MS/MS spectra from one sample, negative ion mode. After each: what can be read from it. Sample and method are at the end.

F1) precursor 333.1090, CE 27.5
106.0663;100.00 "C7H8N-"
138.0560;22.80 "C7H8NO2-"
150.0560;37.11 "C8H8NO2-"
158.0976;24.90 "C11H12N-"
187.0634;37.60 "C11H9NO2-•"
202.0874;76.71 "C12H12NO2-"
227.0823;27.71 "C13H11N2O2-"
228.1028;66.99 "C14H14NO2-"
245.0930;51.61 "C13H13N2O3- (loss of C3H4O3)"
253.0980;53.61 "C15H13N2O2- (loss of CH4O4)"
271.1089;18.70 "C15H15N2O3- (loss of CH2O3)"
272.0921;31.01
315.0992;17.30 "C16H15N2O5- (loss of H2O)"
333.1078;44.70 "C16H17N2O6- (precursor)"
Ion C16H17N2O6-, likely [M-H]- of C16H18N2O6; structure open.

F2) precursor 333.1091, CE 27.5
92.0507;2.30
94.0664;4.70 "C6H8N-"
104.0508;2.80
106.0663;12.10 "C7H8N-"
108.0456;2.30
120.0458;6.00 "C7H6NO-"
122.0612;14.00 "C7H8NO-"
132.0455;7.80 "C8H6NO-"
138.0561;22.00 "C7H8NO2-"
150.0558;3.10
241.0988;2.70
289.1193;100.00 "C15H17N2O4- (loss of CO2)"
290.1223;9.20
333.1094;11.20 "C16H17N2O6- (precursor)"
Ion C16H17N2O6-, likely [M-H]- of C16H18N2O6; structure open.

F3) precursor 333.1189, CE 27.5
57.0345;20.40 "C3H5O-"
59.0138;8.10 "C2H3O2-"
61.9882;3.50
71.0138;10.60 "C3H3O2-"
75.0087;4.70 "C2H3O3-"
83.0138;13.40 "C4H3O2-"
84.0217;3.50
85.0295;100.00 "C4H5O2-"
101.0244;9.00 "C4H5O3-"
111.0088;35.21 "C5H3O3-"
129.0195;34.50 "C5H5O4-"
161.0452;3.60
205.0351;31.30 "C7H9O7-"
223.0457;62.60 "C7H11O8-"
Composition C14H21O9-; not identified further.

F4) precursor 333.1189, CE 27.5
55.0187;3.80
57.0345;16.20 "C3H5O-"
59.0138;7.40 "C2H3O2-"
71.0138;13.31 "C3H3O2-"
73.0294;3.20
83.0138;11.60 "C4H3O2-"
85.0294;100.00 "C4H5O2-"
101.0243;9.50 "C4H5O3-"
111.0087;37.30 "C5H3O3-"
129.0194;37.21 "C5H5O4-"
171.1026;4.40 "C9H15O3-"
185.1181;3.20
205.0352;28.39 "C7H9O7-"
223.0457;59.42 "C7H11O8-"
Ion C14H21O9-, likely [M-H]- of C14H22O9; structure open.

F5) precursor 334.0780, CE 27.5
61.9883;95.41
111.0088;2.90
140.0116;3.10
147.0451;2.70
161.0608;2.00
168.0063;5.40
183.0298;100.00 "C8H7O5-"
189.0563;2.90
261.1003;7.40
290.1398;19.49
291.1428;2.10
The ion is best explained as C12H16NO10-.

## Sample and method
Source given for the study: Saraca dives
Acquired on: Q Exactive
Title: Reference metabolome of Saraca dives, several tissues, redundant spectra removed
